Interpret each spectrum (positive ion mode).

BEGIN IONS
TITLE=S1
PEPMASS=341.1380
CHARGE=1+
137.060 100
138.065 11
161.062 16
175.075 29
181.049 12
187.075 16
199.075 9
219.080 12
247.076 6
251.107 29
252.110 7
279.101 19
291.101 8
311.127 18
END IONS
Ion formula C20H21O5+; adduct and structure open. Confidence 1.00. RT 2.7 min.
Fragment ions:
- 137.060 C8H9O2+
- 175.075 C11H11O2+
- 181.049 C9H9O4+
- 187.075 C12H11O2+
- 199.075 C13H11O2+
- 219.080 C16H11O+
- 247.076 C17H11O2+ (C3H10O3 lost)
- 251.107 C17H15O2+ (C3H6O3 lost)
- 279.101 C18H15O3+ (C2H6O2 lost)
- 291.101 C19H15O3+ (CH6O2 lost)
- 311.127 C19H19O4+ (CH2O lost)
Chance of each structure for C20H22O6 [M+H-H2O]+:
- Dehydrodiconiferyl alcohol, COc1cc(C2Oc3c(OC)cc(C=CCO)cc3C2CO)ccc1O, p=0.09
- COc1cc(C2Oc3cc(C=CCO)cc(OC)c3C2CO)ccc1O, p=0.03
- other, p=0.88

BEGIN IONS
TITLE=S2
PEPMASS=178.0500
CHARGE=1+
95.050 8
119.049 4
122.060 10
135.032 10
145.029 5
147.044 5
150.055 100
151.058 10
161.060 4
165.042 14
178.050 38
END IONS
Ion formula C9H8NO3+; adduct and structure open. Confidence 1.00. RT 2.7 min.
Fragment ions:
- 95.050 C6H7O+ (C3HNO2 lost)
- 119.049 C8H7O+ (CHNO2 lost)
- 122.060 C7H8NO+ (C2O2 lost)
- 150.055 C8H8NO2+ (CO lost)
- 165.042 C8H7NO3+•
- 178.050 C9H8NO3+ (precursor)

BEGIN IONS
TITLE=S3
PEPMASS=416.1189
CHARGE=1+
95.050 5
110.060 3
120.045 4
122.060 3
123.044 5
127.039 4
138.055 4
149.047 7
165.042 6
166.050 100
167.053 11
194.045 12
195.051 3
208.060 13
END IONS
Ion formula C17H22NO11+; adduct and structure open. Confidence 0.94. RT 2.7 min.
Fragment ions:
- 95.050 C6H7O+
- 120.045 C7H6NO+
- 123.044 C7H7O2+
- 166.050 C8H8NO3+
- 194.045 C9H8NO4+
- 208.060 C10H10NO4+

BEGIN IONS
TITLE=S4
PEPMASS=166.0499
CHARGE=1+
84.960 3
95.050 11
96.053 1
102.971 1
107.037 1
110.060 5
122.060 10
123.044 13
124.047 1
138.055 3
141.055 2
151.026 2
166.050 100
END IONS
C8H7NO3, [M+H]+: Coixol or an isomer (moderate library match). c1cc(OC)cc2oc(=O)[nH]c12. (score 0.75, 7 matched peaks) May be an in-source fragment of S3. RT 2.8 min.
Fragment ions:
- 95.050 C6H7O+ (C2HNO2 lost)
- 110.060 C6H8NO+ (C2O2 lost)
- 122.060 C7H8NO+ (CO2 lost)
- 123.044 C7H7O2+ (HNCO lost)
- 138.055 C7H8NO2+ (CO lost)
- 151.026 C7H5NO3+•
- 166.050 C8H8NO3+ (precursor)

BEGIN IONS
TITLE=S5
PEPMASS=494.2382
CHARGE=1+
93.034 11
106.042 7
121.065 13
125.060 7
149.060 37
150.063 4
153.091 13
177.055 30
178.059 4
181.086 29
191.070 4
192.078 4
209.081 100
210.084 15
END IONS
Likely formula C25H32O9 ([M+NH4]+, ion C25H36NO9+). Confidence 0.99. RT 2.8 min.
Fragment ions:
- 93.034 C6H5O+
- 121.065 C8H9O+
- 125.060 C7H9O2+
- 149.060 C9H9O2+
- 153.091 C9H13O2+
- 177.055 C10H9O3+
- 181.086 C10H13O3+
- 209.081 C11H13O4+
Chance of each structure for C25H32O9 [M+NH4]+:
- COc1cc(C(OC(C)=O)C(C)Oc2c(OC)cc(C=CCO)cc2OC)cc(OC)c1OC, p=0.12
- other, p=0.88

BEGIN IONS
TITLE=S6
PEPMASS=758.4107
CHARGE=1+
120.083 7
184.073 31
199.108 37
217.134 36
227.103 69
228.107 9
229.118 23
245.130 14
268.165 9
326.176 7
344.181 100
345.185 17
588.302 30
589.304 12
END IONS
No confident match or formula. RT 2.8 min.

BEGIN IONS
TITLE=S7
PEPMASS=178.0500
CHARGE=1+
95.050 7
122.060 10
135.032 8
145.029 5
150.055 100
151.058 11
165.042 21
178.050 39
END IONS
Likely formula C9H7NO3 ([M+H]+, ion C9H8NO3+). Confidence 0.81. RT 2.8 min.
Fragment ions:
- 95.050 C6H7O+ (C3HNO2 lost)
- 122.060 C7H8NO+ (C2O2 lost)
- 150.055 C8H8NO2+ (CO lost)
- 165.042 C8H7NO3+•
- 178.050 C9H8NO3+ (precursor)
Chance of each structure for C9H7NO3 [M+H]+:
- 5-Methoxyisatin, COc1ccc2c(c1)C(=O)C(=O)N2, p=0.18
- other, p=0.82

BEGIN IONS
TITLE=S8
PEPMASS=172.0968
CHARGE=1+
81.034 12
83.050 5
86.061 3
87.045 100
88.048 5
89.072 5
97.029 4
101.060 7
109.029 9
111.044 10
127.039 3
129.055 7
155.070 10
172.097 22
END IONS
Ion formula C8H14NO3+; adduct and structure open. Confidence 0.99. RT 2.8 min.
Fragment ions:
- 81.034 C5H5O+ (C3H9NO2 lost)
- 83.050 C5H7O+ (C3H7NO2 lost)
- 87.045 C4H7O2+ (C4H7NO lost)
- 101.060 C5H9O2+ (C3H5NO lost)
- 109.029 C6H5O2+ (C2H9NO lost)
- 111.044 C6H7O2+ (C2H7NO lost)
- 129.055 C6H9O3+ (C2H5N lost)
- 155.070 C8H11O3+ (NH3 lost)
- 172.097 C8H14NO3+ (precursor)

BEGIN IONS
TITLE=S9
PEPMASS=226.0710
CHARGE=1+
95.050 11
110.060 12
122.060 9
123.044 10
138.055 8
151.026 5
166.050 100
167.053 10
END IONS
Ion formula C10H12NO5+; adduct and structure open. Confidence 1.00. RT 2.9 min.
Fragment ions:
- 95.050 C6H7O+
- 110.060 C6H8NO+
- 122.060 C7H8NO+
- 123.044 C7H7O2+
- 138.055 C7H8NO2+ (C3H4O3 lost)
- 166.050 C8H8NO3+ (C2H4O2 lost)

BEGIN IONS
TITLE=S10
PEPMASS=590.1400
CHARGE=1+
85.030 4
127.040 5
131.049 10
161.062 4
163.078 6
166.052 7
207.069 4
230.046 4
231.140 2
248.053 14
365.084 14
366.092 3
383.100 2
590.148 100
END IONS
Unknown. RT 2.9 min.

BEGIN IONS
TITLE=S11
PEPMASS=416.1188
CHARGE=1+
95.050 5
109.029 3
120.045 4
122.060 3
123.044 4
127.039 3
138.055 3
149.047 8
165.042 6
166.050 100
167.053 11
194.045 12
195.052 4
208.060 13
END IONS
Likely formula C17H21NO11 ([M+H]+, ion C17H22NO11+). Confidence 0.94. RT 2.9 min.
Fragment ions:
- 95.050 C6H7O+
- 120.045 C7H6NO+
- 123.044 C7H7O2+
- 166.050 C8H8NO3+
- 194.045 C9H8NO4+
- 208.060 C10H10NO4+

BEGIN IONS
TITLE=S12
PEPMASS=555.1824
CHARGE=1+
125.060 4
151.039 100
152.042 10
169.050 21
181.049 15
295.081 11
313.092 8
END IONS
Likely formula C24H27NO13 ([M+NH4]+, ion C24H31N2O13+). Confidence 0.99. RT 2.9 min.
Fragment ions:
- 151.039 C8H7O3+
- 169.050 C8H9O4+
- 181.049 C9H9O4+
- 295.081 C14H15O7+
- 313.092 C14H17O8+
Chance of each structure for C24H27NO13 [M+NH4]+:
- COc1cc(C(=O)OCC2OC(Oc3ccc(C(=O)NCC(=O)O)cc3OC)C(O)C(O)C2O)ccc1O (in silico), p=0.12
- other, p=0.88

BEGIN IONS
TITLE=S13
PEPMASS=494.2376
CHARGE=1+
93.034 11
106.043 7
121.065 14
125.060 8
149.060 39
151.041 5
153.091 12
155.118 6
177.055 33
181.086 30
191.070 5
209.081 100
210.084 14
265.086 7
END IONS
Likely formula C25H32O9 ([M+NH4]+, ion C25H36NO9+). Confidence 0.98. RT 2.9 min.
Fragment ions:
- 93.034 C6H5O+
- 121.065 C8H9O+
- 125.060 C7H9O2+
- 149.060 C9H9O2+
- 153.091 C9H13O2+
- 177.055 C10H9O3+
- 181.086 C10H13O3+
- 191.070 C11H11O3+
- 209.081 C11H13O4+
- 265.086 C17H13O3+
Chance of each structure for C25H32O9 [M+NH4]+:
- COc1cc(C(OC(C)=O)C(C)Oc2c(OC)cc(C=CCO)cc2OC)cc(OC)c1OC, p=0.12
- other, p=0.88

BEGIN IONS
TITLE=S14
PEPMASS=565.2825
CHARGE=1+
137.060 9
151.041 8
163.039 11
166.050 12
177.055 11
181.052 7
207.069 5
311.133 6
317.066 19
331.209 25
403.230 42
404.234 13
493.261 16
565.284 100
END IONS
Unknown. RT 2.9 min.

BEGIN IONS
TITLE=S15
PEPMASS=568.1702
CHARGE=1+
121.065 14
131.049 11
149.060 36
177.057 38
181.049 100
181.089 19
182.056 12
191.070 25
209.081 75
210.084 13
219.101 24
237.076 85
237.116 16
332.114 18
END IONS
Unknown. RT 2.9 min.

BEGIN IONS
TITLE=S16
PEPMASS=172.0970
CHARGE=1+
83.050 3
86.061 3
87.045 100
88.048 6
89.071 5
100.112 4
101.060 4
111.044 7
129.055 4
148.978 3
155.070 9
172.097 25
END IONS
Ion formula C8H14NO3+; adduct and structure open. Confidence 0.99. RT 2.9 min.
Fragment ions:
- 87.045 C4H7O2+ (C4H7NO lost)
- 100.112 C6H14N+ (C2O3 lost)
- 101.060 C5H9O2+ (C3H5NO lost)
- 111.044 C6H7O2+ (C2H7NO lost)
- 155.070 C8H11O3+ (NH3 lost)
- 172.097 C8H14NO3+ (precursor)

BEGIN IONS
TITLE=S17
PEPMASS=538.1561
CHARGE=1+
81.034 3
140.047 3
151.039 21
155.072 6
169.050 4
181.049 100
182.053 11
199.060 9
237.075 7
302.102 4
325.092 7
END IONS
Ion formula C24H28NO13+; adduct and structure open. Confidence 0.96. RT 3.0 min.
Fragment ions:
- 151.039 C8H7O3+
- 181.049 C9H9O4+
- 199.060 C9H11O5+
- 237.075 C12H13O5+
- 302.102 C16H16NO5+
- 325.092 C15H17O8+

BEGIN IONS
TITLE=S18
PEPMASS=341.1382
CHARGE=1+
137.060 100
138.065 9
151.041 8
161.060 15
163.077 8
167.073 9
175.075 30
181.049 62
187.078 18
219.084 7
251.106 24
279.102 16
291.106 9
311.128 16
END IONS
Ion formula C20H21O5+; adduct and structure open. Confidence 1.00. RT 3.0 min.
Fragment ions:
- 137.060 C8H9O2+
- 161.060 C10H9O2+
- 175.075 C11H11O2+
- 181.049 C9H9O4+
- 251.106 C17H15O2+ (C3H6O3 lost)
- 279.102 C18H15O3+ (C2H6O2 lost)
- 311.128 C19H19O4+ (CH2O lost)

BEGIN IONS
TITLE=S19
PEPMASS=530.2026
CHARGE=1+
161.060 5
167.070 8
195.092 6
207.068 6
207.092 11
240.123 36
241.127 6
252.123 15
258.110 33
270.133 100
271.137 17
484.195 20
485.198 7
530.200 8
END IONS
Unknown. RT 3.0 min.

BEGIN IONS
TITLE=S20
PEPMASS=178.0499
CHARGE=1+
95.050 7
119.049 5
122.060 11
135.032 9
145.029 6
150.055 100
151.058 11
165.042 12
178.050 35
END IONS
Ion formula C9H8NO3+; adduct and structure open. Possibly formed in the source. Confidence 1.00. RT 3.0 min.
Fragment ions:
- 95.050 C6H7O+ (C3HNO2 lost)
- 119.049 C8H7O+ (CHNO2 lost)
- 122.060 C7H8NO+ (C2O2 lost)
- 150.055 C8H8NO2+ (CO lost)
- 165.042 C8H7NO3+•
- 178.050 C9H8NO3+ (precursor)

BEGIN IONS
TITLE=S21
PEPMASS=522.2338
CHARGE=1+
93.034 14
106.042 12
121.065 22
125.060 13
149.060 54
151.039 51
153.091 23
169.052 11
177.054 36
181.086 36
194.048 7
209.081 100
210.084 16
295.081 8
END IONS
Likely formula C26H32O10 ([M+NH4]+, ion C26H36NO10+). Confidence 0.91. RT 3.0 min.
Fragment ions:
- 93.034 C6H5O+
- 106.042 C7H6O+•
- 121.065 C8H9O+
- 125.060 C7H9O2+
- 149.060 C9H9O2+
- 151.039 C8H7O3+
- 153.091 C9H13O2+
- 169.052 C11H7NO+•
- 177.054 C10H9O3+
- 181.086 C10H13O3+
- 209.081 C11H13O4+
- 295.081 C14H15O7+

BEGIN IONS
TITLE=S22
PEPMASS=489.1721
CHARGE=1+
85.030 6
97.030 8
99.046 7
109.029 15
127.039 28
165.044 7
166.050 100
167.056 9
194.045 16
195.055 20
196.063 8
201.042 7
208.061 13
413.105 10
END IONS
Likely formula C20H25NO12 ([M+NH4]+, ion C20H29N2O12+). Confidence 0.93. RT 3.1 min.
Fragment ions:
- 109.029 C6H5O2+
- 127.039 C6H7O3+
- 166.050 C8H8NO3+
- 194.045 C9H8NO4+
- 195.055 C12H7N2O+
- 208.061 C10H10NO4+

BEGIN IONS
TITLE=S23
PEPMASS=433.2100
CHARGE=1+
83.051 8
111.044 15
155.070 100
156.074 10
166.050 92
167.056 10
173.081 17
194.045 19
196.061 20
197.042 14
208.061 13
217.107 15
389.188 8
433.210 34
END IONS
Not annotated. RT 3.1 min.

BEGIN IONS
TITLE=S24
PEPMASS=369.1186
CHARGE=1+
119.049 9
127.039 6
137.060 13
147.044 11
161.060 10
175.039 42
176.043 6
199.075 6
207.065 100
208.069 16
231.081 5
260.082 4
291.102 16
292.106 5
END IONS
Ion formula C17H21O9+; adduct and structure open. Confidence 1.00. RT 3.1 min.
Fragment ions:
- 119.049 C8H7O+
- 127.039 C6H7O3+
- 137.060 C8H9O2+
- 147.044 C9H7O2+
- 161.060 C10H9O2+
- 175.039 C10H7O3+
- 199.075 C13H11O2+
- 207.065 C11H11O4+

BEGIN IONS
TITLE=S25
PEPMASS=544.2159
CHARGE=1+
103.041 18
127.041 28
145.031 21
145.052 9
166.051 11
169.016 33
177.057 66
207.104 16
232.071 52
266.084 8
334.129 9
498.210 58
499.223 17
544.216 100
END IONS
Ion formula C26H35NNaO10+; adduct and structure open. This ion alone may not settle the call. Confidence 0.95. RT 3.1 min.
Fragment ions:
- 166.051 C8H8NO3+
- 177.057 C13H7N+•
- 207.104 C15H13N+•
- 232.071 C11H13NaO4+•
- 334.129 C17H20NO6+
- 498.210 C25H33NNaO8+ (CH2O2 lost)
- 544.216 C26H35NNaO10+ (precursor)

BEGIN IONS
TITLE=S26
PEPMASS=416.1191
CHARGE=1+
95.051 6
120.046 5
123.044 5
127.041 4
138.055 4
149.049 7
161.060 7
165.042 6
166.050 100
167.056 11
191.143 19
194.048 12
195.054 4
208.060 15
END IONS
Likely formula C17H21NO11 ([M+H]+, ion C17H22NO11+). Confidence 0.92. RT 3.1 min.
Fragment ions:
- 123.044 C7H7O2+
- 138.055 C7H8NO2+
- 161.060 C10H9O2+
- 166.050 C8H8NO3+
- 191.143 C13H19O+
- 208.060 C10H10NO4+

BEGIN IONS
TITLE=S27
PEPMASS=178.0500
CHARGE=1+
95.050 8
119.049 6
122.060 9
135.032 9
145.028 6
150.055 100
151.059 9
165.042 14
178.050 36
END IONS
Ion formula C9H8NO3+; adduct and structure open. Possibly formed in the source. Confidence 1.00. RT 3.1 min.
Fragment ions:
- 95.050 C6H7O+ (C3HNO2 lost)
- 119.049 C8H7O+ (CHNO2 lost)
- 122.060 C7H8NO+ (C2O2 lost)
- 150.055 C8H8NO2+ (CO lost)
- 165.042 C8H7NO3+•
- 178.050 C9H8NO3+ (precursor)

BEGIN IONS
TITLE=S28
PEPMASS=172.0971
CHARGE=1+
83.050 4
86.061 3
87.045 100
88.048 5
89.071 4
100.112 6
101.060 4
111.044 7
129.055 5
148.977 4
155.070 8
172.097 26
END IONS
Ion formula C8H14NO3+; adduct and structure open. Confidence 0.99. RT 3.1 min.
Fragment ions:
- 87.045 C4H7O2+ (C4H7NO lost)
- 100.112 C6H14N+ (C2O3 lost)
- 111.044 C6H7O2+ (C2H7NO lost)
- 129.055 C6H9O3+ (C2H5N lost)
- 155.070 C8H11O3+ (NH3 lost)
- 172.097 C8H14NO3+ (precursor)

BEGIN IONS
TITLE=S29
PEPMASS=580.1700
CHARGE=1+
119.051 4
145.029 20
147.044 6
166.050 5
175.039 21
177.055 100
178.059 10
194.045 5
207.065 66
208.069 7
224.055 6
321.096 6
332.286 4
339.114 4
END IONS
Unassigned. RT 3.2 min.

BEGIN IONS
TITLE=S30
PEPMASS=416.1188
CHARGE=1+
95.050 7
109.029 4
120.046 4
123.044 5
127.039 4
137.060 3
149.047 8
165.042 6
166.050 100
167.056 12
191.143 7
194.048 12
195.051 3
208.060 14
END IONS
Likely formula C17H21NO11 ([M+H]+, ion C17H22NO11+). Confidence 0.94. RT 3.2 min.
Fragment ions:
- 95.050 C6H7O+
- 123.044 C7H7O2+
- 127.039 C6H7O3+
- 166.050 C8H8NO3+
- 191.143 C13H19O+
- 208.060 C10H10NO4+

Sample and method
Sample origin: Zea mays
Acquired on: Q-Exactive
Sample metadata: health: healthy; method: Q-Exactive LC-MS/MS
Data set: 3D-Maize I
Tags: Maize, Metabolomics, LC-MS/MS
Repository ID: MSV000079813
